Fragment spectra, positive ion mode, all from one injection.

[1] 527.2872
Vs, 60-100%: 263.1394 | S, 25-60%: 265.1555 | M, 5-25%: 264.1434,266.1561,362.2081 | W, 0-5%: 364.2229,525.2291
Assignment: Ion C28H39N4O6+, likely [M+H]+ of C28H38N4O6; structure open. (p = 0.90). RT 3.5 min.
Candidates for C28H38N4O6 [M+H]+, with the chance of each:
Bilaid C, CC(C)C(NC(=O)C(N)Cc1ccc(O)cc1)C(=O)NC(C(=O)NC(Cc1ccccc1)C(=O)O)C(C)C, p=0.37
something else, p=0.63

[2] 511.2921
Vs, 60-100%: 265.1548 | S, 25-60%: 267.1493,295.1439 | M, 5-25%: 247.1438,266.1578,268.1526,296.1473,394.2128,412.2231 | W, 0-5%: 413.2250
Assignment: Ion C28H39N4O5+, likely [M+H]+ of C28H38N4O5; structure open. Likely class: Polypeptides. (p = 0.99). RT 3.9 min.
Candidates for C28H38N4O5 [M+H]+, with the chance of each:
CC(C)C(N)C(=O)NC(Cc1ccccc1)C(=O)NC(Cc1ccccc1)C(=O)NC(C(=O)O)C(C)C (in silico), p=0.22
something else, p=0.78

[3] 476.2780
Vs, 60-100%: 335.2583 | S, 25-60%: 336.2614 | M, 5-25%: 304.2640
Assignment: Ion C23H43NO7P+, likely [M+H]+ of C23H42NO7P; structure open. Likely class: Glycerophospholipids. (p = 0.96). RT 6.0 min.

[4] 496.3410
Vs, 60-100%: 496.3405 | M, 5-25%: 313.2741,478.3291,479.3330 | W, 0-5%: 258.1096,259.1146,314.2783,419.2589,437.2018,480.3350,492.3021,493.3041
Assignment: Composition C24H51NO7P+; not identified further. (p = 0.98). RT 6.8 min.

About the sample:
Organism or sample type: Fungus (unidentified, possibly Aspergillus)
Setting: brine lake
